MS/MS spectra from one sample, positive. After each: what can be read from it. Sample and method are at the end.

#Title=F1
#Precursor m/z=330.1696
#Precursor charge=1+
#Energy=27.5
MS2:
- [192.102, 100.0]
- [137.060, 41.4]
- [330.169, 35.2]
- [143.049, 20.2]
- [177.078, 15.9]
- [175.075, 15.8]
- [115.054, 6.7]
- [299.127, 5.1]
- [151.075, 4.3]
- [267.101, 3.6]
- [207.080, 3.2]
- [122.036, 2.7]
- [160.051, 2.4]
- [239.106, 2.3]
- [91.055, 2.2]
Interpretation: Neutral formula C19H23NO4 ([M+H]+); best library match Reticuline, SMILES c1(O)cc(CC2c3cc(O)c(OC)cc3CCN2C)ccc1OC. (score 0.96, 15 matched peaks).
Peak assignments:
- 91.055 C7H7+ benzyl/tropylium
- 115.054 C9H7+
- 137.060 C8H9O2+ (*Cc1ccc(OC)c(O)c1)
- 143.049 C10H7O+
- 151.075 C9H11O2+
- 175.075 C11H11O2+
- 177.078 C10H11NO2+•
- 192.102 C11H14NO2+ (*C1c2cc(O)c(OC)cc2CCN1C)
- 239.106 C16H15O2+ (C3H9NO2 lost)
- 267.101 C17H15O3+ (C2H9NO lost)
- 330.169 C19H24NO4+ precursor

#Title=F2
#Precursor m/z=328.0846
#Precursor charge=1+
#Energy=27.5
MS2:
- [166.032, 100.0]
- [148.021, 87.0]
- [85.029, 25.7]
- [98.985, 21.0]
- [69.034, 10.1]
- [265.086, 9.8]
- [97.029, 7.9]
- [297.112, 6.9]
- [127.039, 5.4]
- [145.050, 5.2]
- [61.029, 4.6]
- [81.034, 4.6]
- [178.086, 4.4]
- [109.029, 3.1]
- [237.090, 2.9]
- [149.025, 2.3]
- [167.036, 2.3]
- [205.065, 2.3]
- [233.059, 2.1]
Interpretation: Ion C14H18NO6S+, likely [M+H]+ of C14H17NO6S; structure open. Class: Organooxygen compounds.
Candidates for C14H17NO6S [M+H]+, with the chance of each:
- 0.20 OCC1OC(OCc2nc3ccccc3s2)C(O)C(O)C1O (in silico)
- 0.80 none of these
Peak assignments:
- 61.029 C2H5O2+
- 69.034 C4H5O+
- 81.034 C5H5O+
- 85.029 C4H5O2+
- 97.029 C5H5O2+
- 127.039 C6H7O3+
- 145.050 C6H9O4+
- 148.021 C8H6NS+
- 166.032 C8H8NOS+
- 178.086 C10H12NO2+

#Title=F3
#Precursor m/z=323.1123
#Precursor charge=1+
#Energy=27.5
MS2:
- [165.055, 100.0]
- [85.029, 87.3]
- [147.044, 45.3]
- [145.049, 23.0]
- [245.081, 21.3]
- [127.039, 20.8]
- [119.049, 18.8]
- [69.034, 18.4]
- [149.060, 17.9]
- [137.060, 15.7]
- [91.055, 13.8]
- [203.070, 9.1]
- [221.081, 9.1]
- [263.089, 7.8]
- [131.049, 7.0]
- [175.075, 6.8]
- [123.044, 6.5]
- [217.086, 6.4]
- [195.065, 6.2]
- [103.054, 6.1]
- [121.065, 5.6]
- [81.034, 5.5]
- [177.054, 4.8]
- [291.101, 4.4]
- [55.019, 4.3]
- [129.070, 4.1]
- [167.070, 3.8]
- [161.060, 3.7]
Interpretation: The ion is C16H19O7+.
Peak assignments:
- 55.019 C3H3O+
- 69.034 C4H5O+
- 81.034 C5H5O+
- 85.029 C4H5O2+
- 91.055 C7H7+
- 103.054 C8H7+
- 119.049 C8H7O+
- 121.065 C8H9O+
- 123.044 C7H7O2+
- 127.039 C6H7O3+
- 129.070 C10H9+
- 131.049 C9H7O+
- 137.060 C8H9O2+
- 145.049 C6H9O4+
- 147.044 C9H7O2+
- 149.060 C9H9O2+
- 165.055 C9H9O3+
- 175.075 C11H11O2+
- 177.054 C10H9O3+
- 195.065 C10H11O4+
- 203.070 C12H11O3+
- 217.086 C13H13O3+
- 221.081 C12H13O4+
- 245.081 C14H13O4+ (C2H6O3 lost)

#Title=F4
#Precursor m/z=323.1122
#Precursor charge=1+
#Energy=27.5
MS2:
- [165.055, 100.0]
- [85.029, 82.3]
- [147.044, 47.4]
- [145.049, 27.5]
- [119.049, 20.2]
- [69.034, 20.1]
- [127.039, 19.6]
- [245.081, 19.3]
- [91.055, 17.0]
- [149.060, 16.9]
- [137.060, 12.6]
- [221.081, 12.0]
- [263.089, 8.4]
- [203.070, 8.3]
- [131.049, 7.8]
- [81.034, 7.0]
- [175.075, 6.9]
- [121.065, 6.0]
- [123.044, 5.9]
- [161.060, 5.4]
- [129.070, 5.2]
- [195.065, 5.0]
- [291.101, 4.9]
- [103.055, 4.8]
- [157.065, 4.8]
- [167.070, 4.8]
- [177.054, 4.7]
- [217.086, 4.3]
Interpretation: The ion is C16H19O7+.
Peak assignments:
- 69.034 C4H5O+
- 81.034 C5H5O+
- 85.029 C4H5O2+
- 91.055 C7H7+
- 103.055 C8H7+
- 119.049 C8H7O+
- 121.065 C8H9O+
- 123.044 C7H7O2+
- 127.039 C6H7O3+
- 129.070 C10H9+
- 131.049 C9H7O+
- 137.060 C8H9O2+
- 145.049 C6H9O4+
- 147.044 C9H7O2+
- 149.060 C9H9O2+
- 157.065 C11H9O+
- 161.060 C10H9O2+
- 165.055 C9H9O3+
- 167.070 C9H11O3+
- 175.075 C11H11O2+
- 177.054 C10H9O3+
- 195.065 C10H11O4+
- 203.070 C12H11O3+
- 217.086 C13H13O3+
- 221.081 C12H13O4+
- 245.081 C14H13O4+ (C2H6O3 lost)

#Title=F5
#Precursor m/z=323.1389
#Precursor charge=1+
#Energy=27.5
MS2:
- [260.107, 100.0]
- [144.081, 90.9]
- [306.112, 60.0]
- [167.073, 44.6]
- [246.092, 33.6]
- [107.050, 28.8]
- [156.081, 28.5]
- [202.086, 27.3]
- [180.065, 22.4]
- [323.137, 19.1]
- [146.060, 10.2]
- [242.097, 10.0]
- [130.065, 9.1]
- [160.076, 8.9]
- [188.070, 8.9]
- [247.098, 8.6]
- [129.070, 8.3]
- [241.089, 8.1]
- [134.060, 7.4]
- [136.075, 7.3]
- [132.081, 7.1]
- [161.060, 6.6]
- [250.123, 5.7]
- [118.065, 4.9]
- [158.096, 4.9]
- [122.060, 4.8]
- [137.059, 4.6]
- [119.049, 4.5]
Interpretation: Ion C19H19N2O3+, likely [M+H]+ of C19H18N2O3; structure open.
Peak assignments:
- 107.050 C7H7O+
- 118.065 C8H8N+
- 119.049 C8H7O+
- 122.060 C7H8NO+
- 129.070 C10H9+
- 130.065 C9H8N+
- 132.081 C9H10N+
- 134.060 C8H8NO+
- 136.075 C8H10NO+
- 137.059 C8H9O2+
- 144.081 C10H10N+
- 146.060 C9H8NO+
- 156.081 C11H10N+
- 158.096 C11H12N+
- 160.076 C10H10NO+
- 161.060 C10H9O2+
- 167.073 C12H9N+•
- 180.065 C9H10NO3+
- 188.070 C11H10NO2+
- 202.086 C12H12NO2+
- 242.097 C18H12N+ (CH7NO3 lost)
- 246.092 C17H12NO+ (C2H7NO2 lost)
- 250.123 C17H16NO+ (C2H3NO2 lost)
- 260.107 C18H14NO+ (CH5NO2 lost)
- 306.112 C19H16NO3+ (NH3 lost)
- 323.137 C19H19N2O3+ precursor

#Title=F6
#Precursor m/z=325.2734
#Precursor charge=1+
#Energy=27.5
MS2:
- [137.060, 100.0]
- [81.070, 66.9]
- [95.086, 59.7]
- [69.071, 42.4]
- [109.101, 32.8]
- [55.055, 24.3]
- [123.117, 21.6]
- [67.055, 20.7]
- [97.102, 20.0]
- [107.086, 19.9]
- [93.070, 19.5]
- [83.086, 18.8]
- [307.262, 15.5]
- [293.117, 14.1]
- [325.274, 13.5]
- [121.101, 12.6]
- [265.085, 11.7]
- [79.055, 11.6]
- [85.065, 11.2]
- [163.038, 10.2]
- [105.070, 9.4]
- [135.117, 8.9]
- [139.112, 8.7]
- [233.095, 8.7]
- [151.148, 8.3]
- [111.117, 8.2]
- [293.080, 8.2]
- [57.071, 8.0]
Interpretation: The ion is C20H37O3+.
Peak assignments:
- 55.055 C4H7+
- 57.071 C4H9+
- 67.055 C5H7+
- 69.071 C5H9+
- 79.055 C6H7+
- 81.070 C6H9+
- 83.086 C6H11+
- 85.065 C5H9O+
- 93.070 C7H9+
- 95.086 C7H11+
- 97.102 C7H13+
- 105.070 C8H9+
- 107.086 C8H11+
- 109.101 C8H13+
- 111.117 C8H15+
- 121.101 C9H13+
- 123.117 C9H15+
- 135.117 C10H15+
- 137.060 C8H9O2+
- 139.112 C9H15O+
- 151.148 C11H19+
- 325.274 C20H37O3+ precursor

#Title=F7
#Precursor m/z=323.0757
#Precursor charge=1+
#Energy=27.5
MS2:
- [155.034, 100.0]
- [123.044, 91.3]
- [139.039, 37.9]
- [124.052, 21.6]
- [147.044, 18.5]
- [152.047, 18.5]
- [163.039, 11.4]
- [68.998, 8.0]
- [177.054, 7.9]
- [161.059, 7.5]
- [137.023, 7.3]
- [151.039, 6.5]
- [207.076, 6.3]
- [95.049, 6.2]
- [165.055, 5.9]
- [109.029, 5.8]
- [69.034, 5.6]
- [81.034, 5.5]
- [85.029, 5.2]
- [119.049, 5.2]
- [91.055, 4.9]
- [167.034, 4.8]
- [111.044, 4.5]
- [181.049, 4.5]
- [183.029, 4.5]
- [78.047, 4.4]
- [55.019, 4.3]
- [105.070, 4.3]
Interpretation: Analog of epicatechin (Oc1cc(O)c2c(c1)OC(c1ccc(O)c(O)c1)C(O)C2); mass difference +31.9898, +O2. Ion C15H15O8+, neutral C15H14O8. The formula is firmer than the structure. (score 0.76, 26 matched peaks).
Peak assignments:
- 55.019 C3H3O+
- 68.998 C3HO2+
- 69.034 C4H5O+
- 81.034 C5H5O+
- 85.029 C4H5O2+
- 91.055 C7H7+
- 95.049 C6H7O+
- 105.070 C8H9+
- 109.029 C6H5O2+
- 111.044 C6H7O2+
- 119.049 C8H7O+
- 123.044 C7H7O2+
- 137.023 C7H5O3+
- 139.039 C7H7O3+
- 147.044 C9H7O2+
- 151.039 C8H7O3+
- 155.034 C7H7O4+
- 161.059 C10H9O2+
- 163.039 C9H7O3+
- 165.055 C9H9O3+

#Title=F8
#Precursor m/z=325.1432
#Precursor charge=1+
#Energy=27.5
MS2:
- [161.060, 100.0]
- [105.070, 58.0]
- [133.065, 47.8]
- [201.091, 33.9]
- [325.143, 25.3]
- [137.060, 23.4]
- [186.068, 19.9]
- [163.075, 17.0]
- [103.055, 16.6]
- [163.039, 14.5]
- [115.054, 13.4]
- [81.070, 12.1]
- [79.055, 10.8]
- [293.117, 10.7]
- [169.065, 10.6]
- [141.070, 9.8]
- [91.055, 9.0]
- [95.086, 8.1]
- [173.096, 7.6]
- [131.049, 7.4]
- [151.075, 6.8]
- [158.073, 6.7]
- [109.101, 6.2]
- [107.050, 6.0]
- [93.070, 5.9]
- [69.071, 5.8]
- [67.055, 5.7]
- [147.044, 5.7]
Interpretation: The ion is C20H21O4+.
Peak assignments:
- 67.055 C5H7+
- 69.071 C5H9+
- 79.055 C6H7+
- 81.070 C6H9+
- 91.055 C7H7+
- 93.070 C7H9+
- 95.086 C7H11+
- 103.055 C8H7+
- 105.070 C8H9+
- 107.050 C7H7O+
- 109.101 C8H13+
- 115.054 C9H7+
- 131.049 C9H7O+
- 133.065 C9H9O+
- 137.060 C8H9O2+
- 141.070 C11H9+
- 147.044 C9H7O2+
- 151.075 C9H11O2+
- 161.060 C10H9O2+
- 163.039 C9H7O3+
- 163.075 C10H11O2+
- 169.065 C12H9O+
- 173.096 C12H13O+
- 186.068 C12H10O2+•
- 201.091 C13H13O2+
- 293.117 C19H17O3+ (CH4O lost)
- 325.143 C20H21O4+ precursor

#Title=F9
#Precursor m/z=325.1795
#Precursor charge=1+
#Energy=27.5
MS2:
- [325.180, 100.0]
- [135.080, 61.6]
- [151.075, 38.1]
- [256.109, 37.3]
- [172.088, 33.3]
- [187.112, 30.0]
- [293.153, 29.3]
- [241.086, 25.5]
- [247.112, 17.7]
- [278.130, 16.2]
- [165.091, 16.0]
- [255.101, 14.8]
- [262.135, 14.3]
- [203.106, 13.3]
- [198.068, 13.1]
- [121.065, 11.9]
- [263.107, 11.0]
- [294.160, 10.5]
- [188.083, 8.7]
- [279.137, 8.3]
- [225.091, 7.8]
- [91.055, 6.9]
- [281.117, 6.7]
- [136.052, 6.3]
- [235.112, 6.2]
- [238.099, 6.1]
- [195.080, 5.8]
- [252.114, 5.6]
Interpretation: The ion is C21H25O3+.
Peak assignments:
- 91.055 C7H7+
- 121.065 C8H9O+
- 135.080 C9H11O+
- 136.052 C8H8O2+•
- 151.075 C9H11O2+
- 165.091 C10H13O2+
- 172.088 C12H12O+•
- 187.112 C13H15O+
- 188.083 C12H12O2+•
- 195.080 C14H11O+
- 198.068 C13H10O2+•
- 203.106 C13H15O2+
- 225.091 C15H13O2+
- 235.112 C17H15O+ (C4H10O2 lost)
- 241.086 C15H13O3+ (C6H12 lost)
- 247.112 C18H15O+ (C3H10O2 lost)
- 255.101 C16H15O3+ (C5H10 lost)
- 256.109 C16H16O3+•
- 262.135 C19H18O+•
- 263.107 C18H15O2+ (C3H10O lost)
- 278.130 C19H18O2+•
- 279.137 C19H19O2+ (C2H6O lost)
- 281.117 C18H17O3+ (C3H8 lost)
- 293.153 C20H21O2+ (CH4O lost)
- 325.180 C21H25O3+ precursor

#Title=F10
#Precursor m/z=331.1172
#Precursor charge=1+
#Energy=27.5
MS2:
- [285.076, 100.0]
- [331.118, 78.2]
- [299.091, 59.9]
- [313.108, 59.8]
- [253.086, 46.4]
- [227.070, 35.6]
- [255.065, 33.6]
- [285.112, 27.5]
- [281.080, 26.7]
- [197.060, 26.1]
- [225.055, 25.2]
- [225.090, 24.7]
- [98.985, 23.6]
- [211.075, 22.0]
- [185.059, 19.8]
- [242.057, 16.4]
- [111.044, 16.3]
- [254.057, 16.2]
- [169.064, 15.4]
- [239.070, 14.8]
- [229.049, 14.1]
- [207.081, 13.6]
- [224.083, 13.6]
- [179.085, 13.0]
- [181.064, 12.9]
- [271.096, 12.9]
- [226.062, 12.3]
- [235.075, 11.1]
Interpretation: The ion is C18H19O6+.
Peak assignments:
- 111.044 C6H7O2+
- 169.064 C12H9O+
- 179.085 C14H11+
- 181.064 C13H9O+
- 185.059 C12H9O2+
- 197.060 C13H9O2+
- 207.081 C15H11O+
- 211.075 C14H11O2+
- 224.083 C15H12O2+•
- 225.055 C14H9O3+
- 226.062 C14H10O3+•
- 227.070 C14H11O3+
- 229.049 C13H9O4+
- 235.075 C16H11O2+ (C2H8O4 lost)
- 239.070 C15H11O3+ (C3H8O3 lost)
- 242.057 C14H10O4+•
- 253.086 C16H13O3+ (C2H6O3 lost)
- 254.057 C15H10O4+•
- 255.065 C15H11O4+ (C3H8O2 lost)
- 271.096 C16H15O4+ (C2H4O2 lost)
- 281.080 C17H13O4+ (CH6O2 lost)
- 285.076 C16H13O5+ (C2H6O lost)
- 285.112 C17H17O4+ (CH2O2 lost)
- 299.091 C17H15O5+ (CH4O lost)
- 313.108 C18H17O5+ (H2O lost)
- 331.118 C18H19O6+ precursor

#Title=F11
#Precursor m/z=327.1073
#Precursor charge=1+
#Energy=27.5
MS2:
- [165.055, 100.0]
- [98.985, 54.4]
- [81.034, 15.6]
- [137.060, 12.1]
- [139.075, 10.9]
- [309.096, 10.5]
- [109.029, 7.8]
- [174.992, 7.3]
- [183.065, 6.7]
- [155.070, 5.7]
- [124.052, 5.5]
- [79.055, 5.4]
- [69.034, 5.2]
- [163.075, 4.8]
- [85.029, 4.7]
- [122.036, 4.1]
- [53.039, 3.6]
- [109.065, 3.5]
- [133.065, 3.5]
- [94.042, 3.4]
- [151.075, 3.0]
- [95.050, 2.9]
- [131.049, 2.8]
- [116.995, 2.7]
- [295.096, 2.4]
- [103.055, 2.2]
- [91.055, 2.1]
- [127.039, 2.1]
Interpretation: The ion is C15H19O8+.
Peak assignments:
- 69.034 C4H5O+
- 79.055 C6H7+
- 81.034 C5H5O+
- 85.029 C4H5O2+
- 109.029 C6H5O2+
- 137.060 C8H9O2+
- 139.075 C8H11O2+
- 155.070 C8H11O3+
- 163.075 C10H11O2+
- 165.055 C9H9O3+
- 183.065 C9H11O4+
- 309.096 C15H17O7+ (H2O lost)

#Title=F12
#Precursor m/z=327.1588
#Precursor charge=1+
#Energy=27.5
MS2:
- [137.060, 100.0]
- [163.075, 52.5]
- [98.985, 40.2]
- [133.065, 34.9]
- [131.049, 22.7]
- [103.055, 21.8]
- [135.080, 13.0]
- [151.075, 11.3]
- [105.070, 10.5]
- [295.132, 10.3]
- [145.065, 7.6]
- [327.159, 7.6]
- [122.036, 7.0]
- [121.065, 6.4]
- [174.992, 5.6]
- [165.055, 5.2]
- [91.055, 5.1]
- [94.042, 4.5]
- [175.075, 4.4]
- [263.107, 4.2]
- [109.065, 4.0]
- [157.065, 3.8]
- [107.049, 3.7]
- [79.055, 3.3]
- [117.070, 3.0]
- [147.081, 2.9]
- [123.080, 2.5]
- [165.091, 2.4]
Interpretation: The ion is C20H23O4+.
Candidates, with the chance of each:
- 0.30 Secoisolariciresinol, COc1cc(CC(CO)C(CO)Cc2ccc(O)c(OC)c2)ccc1O as [M+H-2H2O]+
- 0.03 COc1ccc2c(c1)CC(C1COc3ccc(OC)cc3C1)CO2 as [M+H]+
- 0.67 none of these
Peak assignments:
- 91.055 C7H7+
- 103.055 C8H7+
- 105.070 C8H9+
- 109.065 C7H9O+
- 121.065 C8H9O+
- 131.049 C9H7O+
- 133.065 C9H9O+
- 135.080 C9H11O+
- 137.060 C8H9O2+
- 145.065 C10H9O+
- 151.075 C9H11O2+
- 163.075 C10H11O2+
- 165.055 C9H9O3+
- 175.075 C11H11O2+
- 263.107 C18H15O2+ (C2H8O2 lost)
- 295.132 C19H19O3+ (CH4O lost)
- 327.159 C20H23O4+ precursor

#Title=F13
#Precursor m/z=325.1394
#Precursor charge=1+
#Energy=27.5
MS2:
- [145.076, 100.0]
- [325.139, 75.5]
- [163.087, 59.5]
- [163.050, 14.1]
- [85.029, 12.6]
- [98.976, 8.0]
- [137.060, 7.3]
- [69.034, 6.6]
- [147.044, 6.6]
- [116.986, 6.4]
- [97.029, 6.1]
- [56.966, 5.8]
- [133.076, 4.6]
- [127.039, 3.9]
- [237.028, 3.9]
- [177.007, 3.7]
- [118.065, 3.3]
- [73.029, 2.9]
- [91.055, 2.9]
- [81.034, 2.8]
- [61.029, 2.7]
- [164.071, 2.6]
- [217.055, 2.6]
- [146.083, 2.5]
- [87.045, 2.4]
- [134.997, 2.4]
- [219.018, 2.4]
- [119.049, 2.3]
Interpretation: Ion C15H21N2O6+, likely [M+H]+ of C15H20N2O6; structure open. Class: Organooxygen compounds.
Candidates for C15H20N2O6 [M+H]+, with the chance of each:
- 0.14 Cc1ccc2nc(COC3OC(CO)C(O)C(O)C3O)[nH]c2c1 (in silico)
- 0.86 none of these
Peak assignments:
- 69.034 C4H5O+
- 85.029 C4H5O2+
- 97.029 C5H5O2+
- 133.076 C8H9N2+
- 137.060 C8H9O2+
- 145.076 C9H9N2+
- 147.044 C9H7O2+
- 163.050 C8H7N2O2+
- 163.087 C9H11N2O+
- 325.139 C15H21N2O6+ precursor

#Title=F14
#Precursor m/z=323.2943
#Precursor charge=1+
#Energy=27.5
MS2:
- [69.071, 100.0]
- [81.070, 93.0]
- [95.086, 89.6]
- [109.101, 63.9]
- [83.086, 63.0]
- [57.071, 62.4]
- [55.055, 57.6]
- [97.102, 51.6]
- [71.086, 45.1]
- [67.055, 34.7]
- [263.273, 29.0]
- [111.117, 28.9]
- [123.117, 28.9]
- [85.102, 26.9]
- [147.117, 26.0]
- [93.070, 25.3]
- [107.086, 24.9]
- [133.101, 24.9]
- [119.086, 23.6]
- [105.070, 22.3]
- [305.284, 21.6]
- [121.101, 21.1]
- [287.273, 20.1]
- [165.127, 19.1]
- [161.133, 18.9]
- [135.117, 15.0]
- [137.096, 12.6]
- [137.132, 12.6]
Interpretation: The ion is C21H39O2+.
Peak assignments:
- 55.055 C4H7+
- 57.071 C4H9+
- 67.055 C5H7+
- 69.071 C5H9+
- 71.086 C5H11+
- 81.070 C6H9+
- 83.086 C6H11+
- 85.102 C6H13+
- 93.070 C7H9+
- 95.086 C7H11+
- 97.102 C7H13+
- 105.070 C8H9+
- 107.086 C8H11+
- 109.101 C8H13+
- 111.117 C8H15+
- 119.086 C9H11+
- 121.101 C9H13+
- 123.117 C9H15+
- 133.101 C10H13+
- 135.117 C10H15+
- 137.096 C9H13O+
- 137.132 C10H17+
- 147.117 C11H15+
- 161.133 C12H17+
- 165.127 C11H17O+
- 263.273 C19H35+ (C2H4O2 lost)
- 287.273 C21H35+ (2 H2O lost)
- 305.284 C21H37O+ (H2O lost)

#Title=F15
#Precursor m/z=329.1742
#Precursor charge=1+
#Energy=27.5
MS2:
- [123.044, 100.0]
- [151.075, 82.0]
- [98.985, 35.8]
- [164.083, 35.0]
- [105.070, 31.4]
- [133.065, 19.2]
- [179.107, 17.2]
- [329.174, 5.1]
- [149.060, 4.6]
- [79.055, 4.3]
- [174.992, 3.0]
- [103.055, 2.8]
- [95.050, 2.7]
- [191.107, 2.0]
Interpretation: The ion is C20H25O4+.
Peak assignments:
- 79.055 C6H7+
- 105.070 C8H9+
- 123.044 C7H7O2+
- 133.065 C9H9O+
- 149.060 C9H9O2+
- 151.075 C9H11O2+
- 164.083 C10H12O2+•
- 179.107 C11H15O2+
- 329.174 C20H25O4+ precursor

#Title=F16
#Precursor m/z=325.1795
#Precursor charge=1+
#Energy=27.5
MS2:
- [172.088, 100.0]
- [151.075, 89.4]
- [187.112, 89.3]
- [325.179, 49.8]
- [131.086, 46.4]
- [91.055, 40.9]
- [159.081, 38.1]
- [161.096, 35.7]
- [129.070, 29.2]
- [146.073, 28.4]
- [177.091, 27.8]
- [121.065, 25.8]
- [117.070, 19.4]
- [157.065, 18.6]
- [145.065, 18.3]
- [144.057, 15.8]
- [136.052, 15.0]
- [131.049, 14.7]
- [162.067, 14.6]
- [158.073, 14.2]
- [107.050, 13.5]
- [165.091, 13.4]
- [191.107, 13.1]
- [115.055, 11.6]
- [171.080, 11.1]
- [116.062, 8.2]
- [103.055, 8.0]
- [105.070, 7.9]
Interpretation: The ion is C21H25O3+.
Peak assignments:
- 91.055 C7H7+
- 103.055 C8H7+
- 105.070 C8H9+
- 107.050 C7H7O+
- 115.055 C9H7+
- 117.070 C9H9+
- 121.065 C8H9O+
- 129.070 C10H9+
- 131.049 C9H7O+
- 131.086 C10H11+
- 136.052 C8H8O2+•
- 144.057 C10H8O+•
- 145.065 C10H9O+
- 146.073 C10H10O+•
- 151.075 C9H11O2+
- 157.065 C11H9O+
- 158.073 C11H10O+•
- 159.081 C11H11O+
- 161.096 C11H13O+
- 162.067 C10H10O2+•
- 165.091 C10H13O2+
- 171.080 C12H11O+
- 172.088 C12H12O+•
- 177.091 C11H13O2+
- 187.112 C13H15O+
- 191.107 C12H15O2+
- 325.179 C21H25O3+ precursor

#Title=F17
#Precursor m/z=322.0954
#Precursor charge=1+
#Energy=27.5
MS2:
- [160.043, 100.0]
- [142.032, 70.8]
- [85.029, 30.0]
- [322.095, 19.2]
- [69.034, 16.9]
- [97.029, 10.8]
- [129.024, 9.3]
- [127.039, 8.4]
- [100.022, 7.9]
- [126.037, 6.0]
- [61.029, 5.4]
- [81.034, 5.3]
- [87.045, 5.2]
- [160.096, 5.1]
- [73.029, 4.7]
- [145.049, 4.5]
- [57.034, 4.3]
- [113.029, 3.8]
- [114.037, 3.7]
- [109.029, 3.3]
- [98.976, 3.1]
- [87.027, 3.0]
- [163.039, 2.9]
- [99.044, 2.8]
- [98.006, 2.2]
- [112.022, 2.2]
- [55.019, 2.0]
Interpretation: Ion C12H20NO7S+, likely [M+H]+ of C12H19NO7S; structure open.
Peak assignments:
- 57.034 C3H5O+
- 61.029 C2H5O2+
- 69.034 C4H5O+
- 73.029 C3H5O2+
- 81.034 C5H5O+
- 85.029 C4H5O2+
- 87.045 C4H7O2+
- 97.029 C5H5O2+
- 100.022 C4H6NS+
- 126.037 C6H8NS+
- 127.039 C6H7O3+
- 142.032 C6H8NOS+
- 145.049 C6H9O4+
- 160.043 C6H10NO2S+
- 160.096 C7H14NO3+
- 322.095 C12H20NO7S+ precursor

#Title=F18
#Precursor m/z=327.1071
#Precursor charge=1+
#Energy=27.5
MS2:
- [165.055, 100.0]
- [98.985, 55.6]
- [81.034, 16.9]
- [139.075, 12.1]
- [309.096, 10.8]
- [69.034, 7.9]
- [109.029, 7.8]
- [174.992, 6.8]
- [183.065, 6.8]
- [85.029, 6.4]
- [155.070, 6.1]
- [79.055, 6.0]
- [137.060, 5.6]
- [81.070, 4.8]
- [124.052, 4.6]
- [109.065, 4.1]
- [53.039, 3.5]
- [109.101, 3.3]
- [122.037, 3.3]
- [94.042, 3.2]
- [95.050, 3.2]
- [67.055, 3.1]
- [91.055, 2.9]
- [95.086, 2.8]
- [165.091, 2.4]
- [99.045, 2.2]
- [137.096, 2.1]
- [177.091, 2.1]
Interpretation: The ion is C15H19O8+.
Peak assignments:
- 69.034 C4H5O+
- 79.055 C6H7+
- 81.034 C5H5O+
- 81.070 C6H9+
- 85.029 C4H5O2+
- 109.029 C6H5O2+
- 109.065 C7H9O+
- 137.060 C8H9O2+
- 139.075 C8H11O2+
- 155.070 C8H11O3+
- 165.055 C9H9O3+
- 183.065 C9H11O4+

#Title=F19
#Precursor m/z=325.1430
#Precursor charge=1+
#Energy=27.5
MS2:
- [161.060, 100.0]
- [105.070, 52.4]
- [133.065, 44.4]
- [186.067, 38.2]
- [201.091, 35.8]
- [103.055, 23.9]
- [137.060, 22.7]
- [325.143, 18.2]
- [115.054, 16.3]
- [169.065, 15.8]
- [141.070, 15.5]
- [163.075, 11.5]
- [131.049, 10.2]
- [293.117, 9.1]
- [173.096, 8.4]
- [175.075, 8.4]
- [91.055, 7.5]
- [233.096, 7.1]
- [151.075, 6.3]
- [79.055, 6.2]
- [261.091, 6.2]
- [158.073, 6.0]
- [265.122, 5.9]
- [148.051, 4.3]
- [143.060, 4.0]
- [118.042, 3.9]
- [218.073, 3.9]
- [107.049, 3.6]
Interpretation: The ion is C20H21O4+.
Peak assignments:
- 79.055 C6H7+
- 91.055 C7H7+
- 103.055 C8H7+
- 105.070 C8H9+
- 115.054 C9H7+
- 131.049 C9H7O+
- 133.065 C9H9O+
- 137.060 C8H9O2+
- 141.070 C11H9+
- 151.075 C9H11O2+
- 161.060 C10H9O2+
- 163.075 C10H11O2+
- 169.065 C12H9O+
- 173.096 C12H13O+
- 175.075 C11H11O2+
- 186.067 C12H10O2+•
- 201.091 C13H13O2+
- 233.096 C17H13O+ (C3H8O3 lost)
- 261.091 C18H13O2+ (C2H8O2 lost)
- 265.122 C18H17O2+ (C2H4O2 lost)
- 293.117 C19H17O3+ (CH4O lost)
- 325.143 C20H21O4+ precursor

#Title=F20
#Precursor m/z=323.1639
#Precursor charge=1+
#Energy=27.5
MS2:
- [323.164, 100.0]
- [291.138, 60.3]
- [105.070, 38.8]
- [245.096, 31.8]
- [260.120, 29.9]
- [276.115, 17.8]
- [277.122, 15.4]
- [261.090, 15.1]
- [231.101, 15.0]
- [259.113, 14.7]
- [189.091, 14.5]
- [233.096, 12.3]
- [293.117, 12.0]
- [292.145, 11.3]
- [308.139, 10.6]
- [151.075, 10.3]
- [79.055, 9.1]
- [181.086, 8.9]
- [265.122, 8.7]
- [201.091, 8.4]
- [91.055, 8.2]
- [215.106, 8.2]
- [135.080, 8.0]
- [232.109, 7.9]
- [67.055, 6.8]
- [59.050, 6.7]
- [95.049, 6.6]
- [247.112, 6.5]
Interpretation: Best ion formula, uncertain: C21H23O3+.
Peak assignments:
- 59.050 C3H7O+
- 67.055 C5H7+
- 79.055 C6H7+
- 91.055 C7H7+
- 95.049 C6H7O+
- 105.070 C8H9+
- 135.080 C9H11O+
- 151.075 C9H11O2+
- 181.086 C10H13O3+
- 189.091 C12H13O2+
- 201.091 C13H13O2+
- 215.106 C14H15O2+
- 231.101 C14H15O3+ (C7H8 lost)
- 232.109 C14H16O3+•
- 233.096 C17H13O+ (C4H10O2 lost)
- 245.096 C18H13O+ (C3H10O2 lost)
- 247.112 C18H15O+ (C3H8O2 lost)
- 259.113 C19H15O+ (C2H8O2 lost)
- 260.120 C19H16O+•
- 261.090 C18H13O2+ (C3H10O lost)
- 276.115 C19H16O2+•
- 277.122 C19H17O2+ (C2H6O lost)
- 291.138 C20H19O2+ (CH4O lost)
- 293.117 C19H17O3+ (C2H6 lost)
- 323.164 C21H23O3+ precursor

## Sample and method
Study organism: Cinnamomum camphora
Mass spectrometer: Q Exactive
Title: Reference metabolome of Cinnamomum camphora, several tissues, redundant spectra removed
